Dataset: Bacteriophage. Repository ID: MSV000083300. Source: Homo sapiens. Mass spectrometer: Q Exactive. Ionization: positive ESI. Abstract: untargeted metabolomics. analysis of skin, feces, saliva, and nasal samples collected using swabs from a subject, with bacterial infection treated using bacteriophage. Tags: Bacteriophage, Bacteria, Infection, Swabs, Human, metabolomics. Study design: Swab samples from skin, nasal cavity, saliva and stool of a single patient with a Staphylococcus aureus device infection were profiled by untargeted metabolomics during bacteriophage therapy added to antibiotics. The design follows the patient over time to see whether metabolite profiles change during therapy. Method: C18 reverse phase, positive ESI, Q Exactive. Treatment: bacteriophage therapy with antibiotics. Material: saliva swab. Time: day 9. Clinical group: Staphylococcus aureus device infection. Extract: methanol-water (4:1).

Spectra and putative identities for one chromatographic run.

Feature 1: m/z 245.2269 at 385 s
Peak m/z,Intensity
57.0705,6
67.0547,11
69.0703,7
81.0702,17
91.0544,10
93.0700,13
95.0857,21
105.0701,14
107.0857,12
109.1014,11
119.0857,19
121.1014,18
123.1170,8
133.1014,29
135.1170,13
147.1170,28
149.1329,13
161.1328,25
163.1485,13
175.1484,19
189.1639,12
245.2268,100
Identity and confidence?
Ion formula C18H29+; adduct and structure open. Possibly formed in the source. Estimated probability 1.00.
Peak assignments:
- 245.2268 precursor
- 189.1639 C14H21+ (C4H8 lost)
- 175.1484 C13H19+ (C5H10 lost)
- 163.1485 C12H19+ (C6H10 lost)
- 161.1328 C12H17+ (C6H12 lost)
- 149.1329 C11H17+ (C7H12 lost)
- 147.1170 C11H15+ (C7H14 lost)
- 135.1170 C10H15+
- 133.1014 C10H13+
- 123.1170 C9H15+
- 121.1014 C9H13+
- 119.0857 C9H11+
- 109.1014 C8H13+
- 107.0857 C8H11+
- 105.0701 C8H9+
- 95.0857 C7H11+
- 93.0700 C7H9+
- 91.0544 C7H7+
- 81.0702 C6H9+
- 69.0703 C5H9+
- 67.0547 C5H7+
- 57.0705 C4H9+

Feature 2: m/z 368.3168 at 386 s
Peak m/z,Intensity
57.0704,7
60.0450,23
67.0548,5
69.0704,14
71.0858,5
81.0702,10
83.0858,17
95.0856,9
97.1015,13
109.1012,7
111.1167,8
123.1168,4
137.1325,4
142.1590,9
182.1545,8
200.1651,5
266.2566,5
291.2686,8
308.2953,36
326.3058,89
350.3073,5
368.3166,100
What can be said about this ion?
Ion formula C22H42NO3+; adduct and structure open. Estimated probability 0.98.
Peak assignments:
- 368.3166 precursor
- 326.3058 C20H40NO2+ (C2H2O lost)
- 308.2953 C20H38NO+ (C2H4O2 lost)
- 291.2686 C20H35O+ (C2H7NO2 lost)
- 200.1651 C11H22NO2+
- 182.1545 C11H20NO+
- 142.1590 C9H20N+
- 137.1325 C10H17+
- 123.1168 C9H15+
- 111.1167 C8H15+
- 109.1012 C8H13+
- 97.1015 C7H13+
- 95.0856 C7H11+
- 83.0858 C6H11+
- 81.0702 C6H9+
- 71.0858 C5H11+
- 69.0704 C5H9+
- 67.0548 C5H7+
- 60.0450 C2H6NO+
- 57.0704 C4H9+

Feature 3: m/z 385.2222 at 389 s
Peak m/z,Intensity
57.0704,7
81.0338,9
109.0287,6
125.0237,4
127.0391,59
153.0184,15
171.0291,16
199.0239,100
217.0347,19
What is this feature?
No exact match. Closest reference: Dodecyl gallate, CCCCCCCCCCCCOC(=O)c1cc(O)c(O)c(O)c1 ([M+H]+ 339.2166), shifted by +46.0055 (+CH2O2). Formula C20H32O7, [M+H]+. The scaffold is a hypothesis.
Peak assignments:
- 217.0347 C8H9O7+
- 199.0239 C8H7O6+
- 171.0291 C7H7O5+
- 153.0184 C7H5O4+
- 127.0391 C6H7O3+
- 125.0237 C6H5O3+
- 109.0287 C6H5O2+
- 81.0338 C5H5O+
- 57.0704 C4H9+

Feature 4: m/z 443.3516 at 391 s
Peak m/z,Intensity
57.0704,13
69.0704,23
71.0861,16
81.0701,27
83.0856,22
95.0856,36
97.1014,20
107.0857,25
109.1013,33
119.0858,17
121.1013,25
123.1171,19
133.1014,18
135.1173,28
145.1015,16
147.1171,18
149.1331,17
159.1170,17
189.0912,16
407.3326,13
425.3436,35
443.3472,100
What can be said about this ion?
Level 3: related to the [M+H-H2O]+ ion of 7alpha-Hydroxycholesterol, CC(C)CCCC(C)C1CCC2C3C(O)C=C4CC(O)CCC4(C)C3CCC12C, with +C2H2O2 (+58.0055 Da). That gives C29H47O3+. The formula is firmer than the structure.
Peak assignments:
- 425.3436 C29H45O2+ (H2O lost)
- 189.0912 C12H13O2+
- 159.1170 C12H15+
- 149.1331 C11H17+
- 147.1171 C11H15+
- 145.1015 C11H13+
- 135.1173 C10H15+
- 133.1014 C10H13+
- 123.1171 C9H15+
- 121.1013 C9H13+
- 119.0858 C9H11+
- 109.1013 C8H13+
- 107.0857 C8H11+
- 97.1014 C7H13+
- 95.0856 C7H11+
- 83.0856 C6H11+
- 81.0701 C6H9+
- 71.0861 C5H11+
- 69.0704 C5H9+
- 57.0704 C4H9+

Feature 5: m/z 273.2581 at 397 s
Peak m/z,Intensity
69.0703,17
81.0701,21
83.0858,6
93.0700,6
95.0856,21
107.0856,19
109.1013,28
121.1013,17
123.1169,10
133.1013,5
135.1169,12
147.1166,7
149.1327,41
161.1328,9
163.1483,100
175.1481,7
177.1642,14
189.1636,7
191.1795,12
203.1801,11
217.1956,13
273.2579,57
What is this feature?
Ion formula C20H33+; adduct and structure open. Estimated probability 1.00.
Peak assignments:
- 273.2579 precursor
- 217.1956 C16H25+ (C4H8 lost)
- 203.1801 C15H23+ (C5H10 lost)
- 191.1795 C14H23+ (C6H10 lost)
- 189.1636 C14H21+ (C6H12 lost)
- 177.1642 C13H21+ (C7H12 lost)
- 175.1481 C13H19+ (C7H14 lost)
- 163.1483 C12H19+
- 161.1328 C12H17+
- 149.1327 C11H17+
- 147.1166 C11H15+
- 135.1169 C10H15+
- 133.1013 C10H13+
- 123.1169 C9H15+
- 121.1013 C9H13+
- 109.1013 C8H13+
- 107.0856 C8H11+
- 95.0856 C7H11+
- 93.0700 C7H9+
- 83.0858 C6H11+
- 81.0701 C6H9+
- 69.0703 C5H9+

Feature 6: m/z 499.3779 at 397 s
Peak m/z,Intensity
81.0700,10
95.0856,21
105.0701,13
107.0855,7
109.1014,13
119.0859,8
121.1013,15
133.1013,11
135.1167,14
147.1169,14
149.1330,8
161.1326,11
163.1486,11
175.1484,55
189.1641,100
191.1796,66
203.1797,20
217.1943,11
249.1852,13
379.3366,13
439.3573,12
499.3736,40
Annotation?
Ion formula C32H51O4+; adduct and structure open. Class: Prenol lipids. Estimated probability 1.00.
Peak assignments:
- 499.3736 precursor
- 439.3573 C30H47O2+ (C2H4O2 lost)
- 379.3366 C28H43+
- 249.1852 C16H25O2+
- 203.1797 C15H23+
- 191.1796 C14H23+
- 189.1641 C14H21+
- 175.1484 C13H19+
- 163.1486 C12H19+
- 161.1326 C12H17+
- 149.1330 C11H17+
- 147.1169 C11H15+
- 135.1167 C10H15+
- 133.1013 C10H13+
- 121.1013 C9H13+
- 119.0859 C9H11+
- 109.1014 C8H13+
- 107.0855 C8H11+
- 105.0701 C8H9+
- 95.0856 C7H11+
- 81.0700 C6H9+

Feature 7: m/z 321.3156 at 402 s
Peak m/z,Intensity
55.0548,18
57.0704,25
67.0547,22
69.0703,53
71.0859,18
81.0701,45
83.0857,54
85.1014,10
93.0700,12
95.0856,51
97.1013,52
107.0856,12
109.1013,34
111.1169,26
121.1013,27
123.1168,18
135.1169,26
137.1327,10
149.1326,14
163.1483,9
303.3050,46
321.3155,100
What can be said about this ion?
Ion formula C22H41O+; adduct and structure open. Estimated probability 1.00.
Peak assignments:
- 321.3155 precursor
- 303.3050 C22H39+ (H2O lost)
- 163.1483 C12H19+
- 149.1326 C11H17+
- 137.1327 C10H17+
- 135.1169 C10H15+
- 123.1168 C9H15+
- 121.1013 C9H13+
- 111.1169 C8H15+
- 109.1013 C8H13+
- 107.0856 C8H11+
- 97.1013 C7H13+
- 95.0856 C7H11+
- 93.0700 C7H9+
- 85.1014 C6H13+
- 83.0857 C6H11+
- 81.0701 C6H9+
- 71.0859 C5H11+
- 69.0703 C5H9+
- 67.0547 C5H7+
- 57.0704 C4H9+
- 55.0548 C4H7+

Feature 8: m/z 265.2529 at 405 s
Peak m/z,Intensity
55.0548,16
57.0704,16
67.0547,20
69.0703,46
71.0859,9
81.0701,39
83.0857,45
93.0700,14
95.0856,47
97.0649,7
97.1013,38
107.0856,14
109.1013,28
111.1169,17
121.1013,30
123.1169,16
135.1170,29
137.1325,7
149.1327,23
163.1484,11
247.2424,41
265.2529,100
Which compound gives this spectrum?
Ion formula C18H33O+; adduct and structure open. Class: Fatty Acyls. Estimated probability 1.00.
Peak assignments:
- 265.2529 precursor
- 247.2424 C18H31+ (H2O lost)
- 163.1484 C12H19+
- 149.1327 C11H17+
- 137.1325 C10H17+
- 135.1170 C10H15+
- 123.1169 C9H15+
- 121.1013 C9H13+
- 111.1169 C8H15+
- 109.1013 C8H13+
- 107.0856 C8H11+
- 97.1013 C7H13+
- 97.0649 C6H9O+
- 95.0856 C7H11+
- 93.0700 C7H9+
- 83.0857 C6H11+
- 81.0701 C6H9+
- 71.0859 C5H11+
- 69.0703 C5H9+
- 67.0547 C5H7+
- 57.0704 C4H9+
- 55.0548 C4H7+

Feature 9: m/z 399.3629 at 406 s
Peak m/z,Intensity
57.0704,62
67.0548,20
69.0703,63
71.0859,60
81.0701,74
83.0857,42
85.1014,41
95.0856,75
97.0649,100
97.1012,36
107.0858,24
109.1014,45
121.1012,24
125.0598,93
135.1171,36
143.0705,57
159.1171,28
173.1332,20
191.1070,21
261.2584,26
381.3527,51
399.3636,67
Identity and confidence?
Ion formula C28H47O+; adduct and structure open. Estimated probability 1.00.
Peak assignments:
- 399.3636 precursor
- 381.3527 C28H45+ (H2O lost)
- 261.2584 C19H33+
- 173.1332 C13H17+
- 159.1171 C12H15+
- 135.1171 C10H15+
- 121.1012 C9H13+
- 109.1014 C8H13+
- 107.0858 C8H11+
- 97.1012 C7H13+
- 97.0649 C6H9O+
- 95.0856 C7H11+
- 85.1014 C6H13+
- 83.0857 C6H11+
- 81.0701 C6H9+
- 71.0859 C5H11+
- 69.0703 C5H9+
- 67.0548 C5H7+
- 57.0704 C4H9+

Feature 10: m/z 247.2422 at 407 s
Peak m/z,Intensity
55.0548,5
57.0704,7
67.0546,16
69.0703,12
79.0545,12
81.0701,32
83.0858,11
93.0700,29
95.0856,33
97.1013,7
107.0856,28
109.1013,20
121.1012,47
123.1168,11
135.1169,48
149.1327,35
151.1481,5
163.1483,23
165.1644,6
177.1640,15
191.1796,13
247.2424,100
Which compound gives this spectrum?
Ion formula C18H31+; adduct and structure open. Estimated probability 1.00. May be an in-source fragment of 8.
Peak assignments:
- 247.2424 precursor
- 191.1796 C14H23+ (C4H8 lost)
- 177.1640 C13H21+ (C5H10 lost)
- 165.1644 C12H21+ (C6H10 lost)
- 163.1483 C12H19+ (C6H12 lost)
- 151.1481 C11H19+ (C7H12 lost)
- 149.1327 C11H17+ (C7H14 lost)
- 135.1169 C10H15+
- 123.1168 C9H15+
- 121.1012 C9H13+
- 109.1013 C8H13+
- 107.0856 C8H11+
- 97.1013 C7H13+
- 95.0856 C7H11+
- 93.0700 C7H9+
- 83.0858 C6H11+
- 81.0701 C6H9+
- 79.0545 C6H7+
- 69.0703 C5H9+
- 67.0546 C5H7+
- 57.0704 C4H9+
- 55.0548 C4H7+

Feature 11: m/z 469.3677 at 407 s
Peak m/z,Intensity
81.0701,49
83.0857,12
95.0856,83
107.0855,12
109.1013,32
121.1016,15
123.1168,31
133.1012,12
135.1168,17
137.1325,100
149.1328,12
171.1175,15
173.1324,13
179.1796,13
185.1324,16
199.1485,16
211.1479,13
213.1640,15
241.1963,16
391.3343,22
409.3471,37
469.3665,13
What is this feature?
Ion formula C31H49O3+; adduct and structure open. Estimated probability 1.00.
Peak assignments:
- 469.3665 precursor
- 409.3471 C29H45O+ (C2H4O2 lost)
- 241.1963 C18H25+
- 213.1640 C16H21+
- 211.1479 C16H19+
- 199.1485 C15H19+
- 185.1324 C14H17+
- 179.1796 C13H23+
- 173.1324 C13H17+
- 171.1175 C13H15+
- 149.1328 C11H17+
- 137.1325 C10H17+
- 135.1168 C10H15+
- 133.1012 C10H13+
- 123.1168 C9H15+
- 121.1016 C9H13+
- 109.1013 C8H13+
- 107.0855 C8H11+
- 95.0856 C7H11+
- 83.0857 C6H11+
- 81.0701 C6H9+

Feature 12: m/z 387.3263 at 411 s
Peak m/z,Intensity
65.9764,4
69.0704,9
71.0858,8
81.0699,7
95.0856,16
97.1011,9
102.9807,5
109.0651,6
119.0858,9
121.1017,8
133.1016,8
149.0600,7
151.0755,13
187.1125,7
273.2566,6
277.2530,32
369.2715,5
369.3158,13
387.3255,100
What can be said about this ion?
Ion formula C26H43O2+; adduct and structure open. Estimated probability 0.97.
Peak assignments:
- 387.3255 precursor
- 369.3158 C26H41O+ (H2O lost)
- 277.2530 C19H33O+
- 187.1125 C13H15O+
- 151.0755 C9H11O2+
- 149.0600 C9H9O2+
- 133.1016 C10H13+
- 121.1017 C9H13+
- 119.0858 C9H11+
- 109.0651 C7H9O+
- 97.1011 C7H13+
- 95.0856 C7H11+
- 81.0699 C6H9+
- 71.0858 C5H11+
- 69.0704 C5H9+

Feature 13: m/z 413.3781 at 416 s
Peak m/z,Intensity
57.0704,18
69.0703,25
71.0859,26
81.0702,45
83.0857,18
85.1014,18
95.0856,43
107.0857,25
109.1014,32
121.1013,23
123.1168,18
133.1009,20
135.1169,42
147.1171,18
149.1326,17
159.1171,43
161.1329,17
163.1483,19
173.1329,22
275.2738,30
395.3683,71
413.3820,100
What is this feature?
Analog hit: 7alpha-Hydroxycholesterol | CC(C)CCCC(C)C1CCC2C3C(O)C=C4CC(O)CCC4(C)C3CCC12C | [M+H-H2O]+ | delta +28.0313 | +C2H4. Ion formula C29H49O+. The formula is firmer than the structure.
Peak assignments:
- 413.3820 precursor
- 395.3683 C29H47+ (H2O lost)
- 173.1329 C13H17+
- 163.1483 C12H19+
- 161.1329 C12H17+
- 159.1171 C12H15+
- 149.1326 C11H17+
- 147.1171 C11H15+
- 135.1169 C10H15+
- 133.1009 C10H13+
- 123.1168 C9H15+
- 121.1013 C9H13+
- 109.1014 C8H13+
- 107.0857 C8H11+
- 95.0856 C7H11+
- 85.1014 C6H13+
- 83.0857 C6H11+
- 81.0702 C6H9+
- 71.0859 C5H11+
- 69.0703 C5H9+
- 57.0704 C4H9+

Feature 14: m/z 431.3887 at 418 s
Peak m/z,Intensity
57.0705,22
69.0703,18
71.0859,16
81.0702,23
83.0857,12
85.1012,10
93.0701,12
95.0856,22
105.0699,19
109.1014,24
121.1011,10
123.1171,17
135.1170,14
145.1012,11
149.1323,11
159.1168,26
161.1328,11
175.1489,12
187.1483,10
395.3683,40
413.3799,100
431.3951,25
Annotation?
C29H51O2+; most likely C29H50O2 as [M+H]+. No structure assigned. Class: Steroids and steroid derivatives. Estimated probability 0.92.
Chance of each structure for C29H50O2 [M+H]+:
- Stigmast-4-ene-3,6-diol, CCC(CCC(C)C1CCC2C3CC(O)C4=CC(O)CCC4(C)C3CCC12C)C(C)C, p=0.34
- stigmast-5-ene-3b,4b-diol, CCC(CCC(C)C1CCC2C3CC=C4C(O)C(O)CCC4(C)C3CCC12C)C(C)C, p=0.08
- 24-Ethylcholest-14-ene-3,16-diol, CCC(CCC(C)C1C(O)C=C2C3CCC4CC(O)CCC4(C)C3CCC21C)C(C)C, p=0.05
- CCC(CCC(C)C1CCC2C3CC4OC45CC(O)CCC5(C)C3CCC12C)C(C)C, p=0.04
- CCC(CCC(C)C1CCC2C3C(=O)CC4CCCC(O)C4(C)C3CCC12C)C(C)C, p=0.04
- other, p=0.45
Peak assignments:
- 413.3799 C29H49O+ (H2O lost)
- 395.3683 C29H47+ (2 H2O lost)
- 187.1483 C14H19+
- 175.1489 C13H19+
- 161.1328 C12H17+
- 159.1168 C12H15+
- 149.1323 C11H17+
- 145.1012 C11H13+
- 135.1170 C10H15+
- 123.1171 C9H15+
- 121.1011 C9H13+
- 109.1014 C8H13+
- 105.0699 C8H9+
- 95.0856 C7H11+
- 93.0701 C7H9+
- 85.1012 C6H13+
- 83.0857 C6H11+
- 81.0702 C6H9+
- 71.0859 C5H11+
- 69.0703 C5H9+
- 57.0705 C4H9+

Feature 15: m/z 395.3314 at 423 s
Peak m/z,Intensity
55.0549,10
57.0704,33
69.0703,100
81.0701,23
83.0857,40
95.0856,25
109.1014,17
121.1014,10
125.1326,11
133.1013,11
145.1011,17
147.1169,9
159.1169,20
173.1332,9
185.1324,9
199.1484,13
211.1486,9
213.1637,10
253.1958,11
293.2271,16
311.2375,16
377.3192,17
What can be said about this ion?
Ion formula C28H43O+; adduct and structure open. Class: Steroids and steroid derivatives. Estimated probability 1.00.
Chance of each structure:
- Cerevisterol, CC(C)C(C)C=CC(C)C1CCC2C3=CC(O)C4(O)CC(O)CCC4(C)C3CCC21C as [M+H-2H2O]+, p=0.11
- CC(C)=C(C)C=CC(C)C1CCC2C3=CC=C4CC(O)CCC4(C)C3CCC21C as [M+H]+, p=0.10
- CC(C)=C(C)C=CC(C)C1CCC2C3=CC=C4CCCC(O)C4(C)C3CCC21C as [M+H]+, p=0.08
- other, p=0.71
Peak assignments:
- 311.2375 C22H31O+ (C6H12 lost)
- 293.2271 C22H29+
- 253.1958 C19H25+
- 213.1637 C16H21+
- 211.1486 C16H19+
- 199.1484 C15H19+
- 185.1324 C14H17+
- 173.1332 C13H17+
- 159.1169 C12H15+
- 147.1169 C11H15+
- 145.1011 C11H13+
- 133.1013 C10H13+
- 125.1326 C9H17+
- 121.1014 C9H13+
- 109.1014 C8H13+
- 95.0856 C7H11+
- 83.0857 C6H11+
- 81.0701 C6H9+
- 69.0703 C5H9+
- 57.0704 C4H9+
- 55.0549 C4H7+

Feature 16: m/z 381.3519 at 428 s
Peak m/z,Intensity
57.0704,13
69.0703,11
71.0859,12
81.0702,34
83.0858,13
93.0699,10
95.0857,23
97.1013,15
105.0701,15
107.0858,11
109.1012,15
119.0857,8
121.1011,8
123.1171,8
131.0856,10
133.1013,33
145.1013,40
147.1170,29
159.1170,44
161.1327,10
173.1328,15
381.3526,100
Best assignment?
Ion formula C28H45+; adduct and structure open. Class: Steroids and steroid derivatives. Estimated probability 0.97.
Peak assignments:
- 381.3526 precursor
- 173.1328 C13H17+
- 161.1327 C12H17+
- 159.1170 C12H15+
- 147.1170 C11H15+
- 145.1013 C11H13+
- 133.1013 C10H13+
- 131.0856 C10H11+
- 123.1171 C9H15+
- 121.1011 C9H13+
- 119.0857 C9H11+
- 109.1012 C8H13+
- 107.0858 C8H11+
- 105.0701 C8H9+
- 97.1013 C7H13+
- 95.0857 C7H11+
- 93.0699 C7H9+
- 83.0858 C6H11+
- 81.0702 C6H9+
- 71.0859 C5H11+
- 69.0703 C5H9+
- 57.0704 C4H9+

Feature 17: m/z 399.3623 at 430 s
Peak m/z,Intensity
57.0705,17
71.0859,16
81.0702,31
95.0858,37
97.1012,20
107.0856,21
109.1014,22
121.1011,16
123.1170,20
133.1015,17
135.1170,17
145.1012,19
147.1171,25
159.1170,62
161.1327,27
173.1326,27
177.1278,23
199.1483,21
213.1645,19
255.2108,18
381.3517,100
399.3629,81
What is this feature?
Ion formula C28H47O+; adduct and structure open. Estimated probability 1.00.
Peak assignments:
- 399.3629 precursor
- 381.3517 C28H45+ (H2O lost)
- 255.2108 C19H27+
- 213.1645 C16H21+
- 199.1483 C15H19+
- 177.1278 C12H17O+
- 173.1326 C13H17+
- 161.1327 C12H17+
- 159.1170 C12H15+
- 147.1171 C11H15+
- 145.1012 C11H13+
- 135.1170 C10H15+
- 133.1015 C10H13+
- 123.1170 C9H15+
- 121.1011 C9H13+
- 109.1014 C8H13+
- 107.0856 C8H11+
- 97.1012 C7H13+
- 95.0858 C7H11+
- 81.0702 C6H9+
- 71.0859 C5H11+
- 57.0705 C4H9+

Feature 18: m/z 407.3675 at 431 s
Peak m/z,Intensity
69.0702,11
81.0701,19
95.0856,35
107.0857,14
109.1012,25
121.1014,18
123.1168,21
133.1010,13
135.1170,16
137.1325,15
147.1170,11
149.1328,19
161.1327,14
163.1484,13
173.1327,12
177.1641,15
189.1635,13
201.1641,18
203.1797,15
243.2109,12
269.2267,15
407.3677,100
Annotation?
Ion formula C30H47+; adduct and structure open. Estimated probability 0.97.
Peak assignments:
- 407.3677 precursor
- 269.2267 C20H29+
- 243.2109 C18H27+
- 203.1797 C15H23+
- 201.1641 C15H21+
- 189.1635 C14H21+
- 177.1641 C13H21+
- 173.1327 C13H17+
- 163.1484 C12H19+
- 161.1327 C12H17+
- 149.1328 C11H17+
- 147.1170 C11H15+
- 137.1325 C10H17+
- 135.1170 C10H15+
- 133.1010 C10H13+
- 123.1168 C9H15+
- 121.1014 C9H13+
- 109.1012 C8H13+
- 107.0857 C8H11+
- 95.0856 C7H11+
- 81.0701 C6H9+
- 69.0702 C5H9+

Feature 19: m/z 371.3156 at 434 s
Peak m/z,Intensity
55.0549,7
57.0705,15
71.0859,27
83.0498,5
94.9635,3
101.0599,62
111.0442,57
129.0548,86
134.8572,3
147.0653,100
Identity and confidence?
C22H42O4, seen as [M+H]+. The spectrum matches Di(2-ethylhexyl) adipate, CCCCC(CC)COC(=O)CCCCC(=O)OCC(CC)CCCC (MSI level 2). Isomers are not excluded. Class: Fatty Acyls.
Peak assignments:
- 147.0653 C6H11O4+
- 129.0548 C6H9O3+
- 111.0442 C6H7O2+
- 101.0599 C5H9O2+
- 83.0498 C5H7O+
- 71.0859 C5H11+
- 57.0705 C4H9+ from *CCCC
- 55.0549 C4H7+

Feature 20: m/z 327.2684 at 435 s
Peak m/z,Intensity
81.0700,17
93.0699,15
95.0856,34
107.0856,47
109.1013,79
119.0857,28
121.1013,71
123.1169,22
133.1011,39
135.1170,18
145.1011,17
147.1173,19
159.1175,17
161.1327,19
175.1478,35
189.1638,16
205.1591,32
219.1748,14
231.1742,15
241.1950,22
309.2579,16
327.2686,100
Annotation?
Ion formula C23H35O+; adduct and structure open. Estimated probability 0.99.
Peak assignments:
- 327.2686 precursor
- 309.2579 C23H33+ (H2O lost)
- 241.1950 C18H25+ (C5H10O lost)
- 231.1742 C16H23O+ (C7H12 lost)
- 219.1748 C15H23O+
- 205.1591 C14H21O+
- 189.1638 C14H21+
- 175.1478 C13H19+
- 161.1327 C12H17+
- 159.1175 C12H15+
- 147.1173 C11H15+
- 145.1011 C11H13+
- 135.1170 C10H15+
- 133.1011 C10H13+
- 123.1169 C9H15+
- 121.1013 C9H13+
- 119.0857 C9H11+
- 109.1013 C8H13+
- 107.0856 C8H11+
- 95.0856 C7H11+
- 93.0699 C7H9+
- 81.0700 C6H9+

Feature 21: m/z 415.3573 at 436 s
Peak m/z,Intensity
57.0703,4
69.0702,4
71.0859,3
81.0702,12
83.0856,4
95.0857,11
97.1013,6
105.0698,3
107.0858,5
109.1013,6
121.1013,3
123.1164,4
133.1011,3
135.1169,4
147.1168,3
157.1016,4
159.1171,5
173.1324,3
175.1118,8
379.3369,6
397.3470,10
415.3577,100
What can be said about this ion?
C28H47O2+; most likely C28H46O2 as [M+H]+. No structure assigned. Class: Steroids and steroid derivatives. Estimated probability 0.84.
Chance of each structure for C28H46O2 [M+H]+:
- 7-Ketocampesterol, CC(C)C(C)CCC(C)C1CCC2C3C(=O)C=C4CC(O)CCC4(C)C3CCC12C, p=0.12
- CC(C)C(C)CCC(C)C1CCC2C3C(C=O)=C4CC(O)CCC4(C)C3CCC12C, p=0.10
- 5a-Campestan-3,6-dion, CC(C)C(C)CCC(C)C1CCC2C3CC(=O)C4CC(=O)CCC4(C)C3CCC12C, p=0.04
- CCC(CCCC1CCC2C3C(=O)C=C4CC(O)CCC4(C)C3CCC12C)C(C)C, p=0.04
- CC(CCCC(C)(C)C)C1CCC2C3C(=O)C=C4CC(O)CCC4(C)C3CCC12C, p=0.03
- other, p=0.67
Peak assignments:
- 415.3577 precursor
- 397.3470 C28H45O+ (H2O lost)
- 379.3369 C28H43+ (2 H2O lost)
- 175.1118 C12H15O+
- 173.1324 C13H17+
- 159.1171 C12H15+
- 157.1016 C12H13+
- 147.1168 C11H15+
- 135.1169 C10H15+
- 133.1011 C10H13+
- 123.1164 C9H15+
- 121.1013 C9H13+
- 109.1013 C8H13+
- 107.0858 C8H11+
- 105.0698 C8H9+
- 97.1013 C7H13+
- 95.0857 C7H11+
- 83.0856 C6H11+
- 81.0702 C6H9+
- 71.0859 C5H11+
- 69.0702 C5H9+
- 57.0703 C4H9+

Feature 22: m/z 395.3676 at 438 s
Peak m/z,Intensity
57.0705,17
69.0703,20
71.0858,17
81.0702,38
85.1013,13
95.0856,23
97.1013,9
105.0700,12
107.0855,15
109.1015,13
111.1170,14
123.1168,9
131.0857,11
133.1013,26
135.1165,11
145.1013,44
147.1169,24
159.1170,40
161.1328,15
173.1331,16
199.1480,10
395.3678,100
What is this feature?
Ion formula C29H47+; adduct and structure open. Class: Steroids and steroid derivatives. Estimated probability 0.99.
Peak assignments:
- 395.3678 precursor
- 199.1480 C15H19+
- 173.1331 C13H17+
- 161.1328 C12H17+
- 159.1170 C12H15+
- 147.1169 C11H15+
- 145.1013 C11H13+
- 135.1165 C10H15+
- 133.1013 C10H13+
- 131.0857 C10H11+
- 123.1168 C9H15+
- 111.1170 C8H15+
- 109.1015 C8H13+
- 107.0855 C8H11+
- 105.0700 C8H9+
- 97.1013 C7H13+
- 95.0856 C7H11+
- 85.1013 C6H13+
- 81.0702 C6H9+
- 71.0858 C5H11+
- 69.0703 C5H9+
- 57.0705 C4H9+

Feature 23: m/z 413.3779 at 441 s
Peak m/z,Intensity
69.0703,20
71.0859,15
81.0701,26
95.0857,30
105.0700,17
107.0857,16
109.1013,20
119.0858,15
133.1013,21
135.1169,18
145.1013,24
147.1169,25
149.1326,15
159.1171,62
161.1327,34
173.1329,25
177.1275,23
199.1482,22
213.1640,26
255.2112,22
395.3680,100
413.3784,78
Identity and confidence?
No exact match. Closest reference: 7alpha-Hydroxycholesterol, CC(C)CCCC(C)C1CCC2C3C(O)C=C4CC(O)CCC4(C)C3CCC12C ([M+H-H2O]+ 385.3465), shifted by +28.0313 (+C2H4). That gives C29H49O+.
Peak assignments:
- 413.3784 precursor
- 395.3680 C29H47+ (H2O lost)
- 255.2112 C19H27+
- 213.1640 C16H21+
- 199.1482 C15H19+
- 177.1275 C12H17O+
- 173.1329 C13H17+
- 161.1327 C12H17+
- 159.1171 C12H15+
- 149.1326 C11H17+
- 147.1169 C11H15+
- 145.1013 C11H13+
- 135.1169 C10H15+
- 133.1013 C10H13+
- 119.0858 C9H11+
- 109.1013 C8H13+
- 107.0857 C8H11+
- 105.0700 C8H9+
- 95.0857 C7H11+
- 81.0701 C6H9+
- 71.0859 C5H11+
- 69.0703 C5H9+

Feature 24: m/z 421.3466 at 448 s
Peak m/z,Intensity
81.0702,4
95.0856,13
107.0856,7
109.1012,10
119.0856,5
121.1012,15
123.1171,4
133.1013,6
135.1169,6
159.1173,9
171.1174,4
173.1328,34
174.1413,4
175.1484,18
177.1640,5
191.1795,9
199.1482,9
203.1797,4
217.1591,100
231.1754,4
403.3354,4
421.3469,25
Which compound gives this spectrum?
Ion formula C30H45O+; adduct and structure open. Estimated probability 0.98.
Peak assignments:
- 421.3469 precursor
- 403.3354 C30H43+ (H2O lost)
- 231.1754 C16H23O+
- 217.1591 C15H21O+
- 203.1797 C15H23+
- 199.1482 C15H19+
- 191.1795 C14H23+
- 177.1640 C13H21+
- 175.1484 C13H19+
- 173.1328 C13H17+
- 171.1174 C13H15+
- 159.1173 C12H15+
- 135.1169 C10H15+
- 133.1013 C10H13+
- 121.1012 C9H13+
- 119.0856 C9H11+
- 109.1012 C8H13+
- 107.0856 C8H11+
- 95.0856 C7H11+

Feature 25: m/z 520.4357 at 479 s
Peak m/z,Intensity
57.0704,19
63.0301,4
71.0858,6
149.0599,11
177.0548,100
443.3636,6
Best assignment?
C32H58NO4+; most likely C32H54O4 as [M+NH4]+. No structure assigned. Estimated probability 0.99.
Peak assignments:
- 177.0548 C10H9O3+
- 149.0599 C9H9O2+
- 71.0858 C5H11+
- 57.0704 C4H9+

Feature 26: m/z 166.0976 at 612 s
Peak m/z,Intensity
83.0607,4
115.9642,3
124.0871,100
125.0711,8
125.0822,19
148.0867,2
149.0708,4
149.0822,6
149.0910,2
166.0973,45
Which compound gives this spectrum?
C8H12N3O+; most likely C8H11N3O as [M+H]+. No structure assigned. Estimated probability 0.88.
Chance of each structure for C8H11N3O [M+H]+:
- N-(2,5-dimethylpyrimidin-4-yl)acetamide, CC(=O)Nc1nc(C)ncc1C (in silico), p=0.09
- CC(=O)Nc1cnc(C)nc1C (in silico), p=0.04
- CC(=O)Nc1nc(C)cnc1C (in silico), p=0.04
- other, p=0.83
Peak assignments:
- 166.0973 precursor
- 149.0708 C8H9N2O+ (NH3 lost)
- 125.0711 C6H9N2O+ (C2H3N lost)
- 124.0871 C6H10N3+ (C2H2O lost)

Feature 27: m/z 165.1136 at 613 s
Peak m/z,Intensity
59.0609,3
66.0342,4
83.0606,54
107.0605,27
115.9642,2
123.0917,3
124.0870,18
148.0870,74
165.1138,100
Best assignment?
Ion formula C8H13N4+; adduct and structure open. Estimated probability 1.00.
Peak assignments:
- 165.1138 precursor
- 148.0870 C8H10N3+ (NH3 lost)
- 124.0870 C6H10N3+ (C2H3N lost)
- 107.0605 C6H7N2+ (C2H6N2 lost)
- 83.0606 C4H7N2+ (C4H6N2 lost)
- 66.0342 C4H4N+ (C4H9N3 lost)
- 59.0609 C2H7N2+

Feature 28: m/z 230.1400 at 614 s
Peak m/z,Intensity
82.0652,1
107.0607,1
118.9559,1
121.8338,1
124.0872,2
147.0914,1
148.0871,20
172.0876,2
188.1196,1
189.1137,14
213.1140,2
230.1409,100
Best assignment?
Ion formula C12H16N5+; adduct and structure open. Class: Diazines. Estimated probability 1.00.
Peak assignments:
- 230.1409 precursor
- 213.1140 C12H13N4+ (NH3 lost)
- 189.1137 C10H13N4+ (C2H3N lost)
- 172.0876 C10H10N3+ (C2H6N2 lost)
- 148.0871 C8H10N3+ (C4H6N2 lost)
- 124.0872 C6H10N3+
- 107.0607 C6H7N2+
- 82.0652 C5H8N+
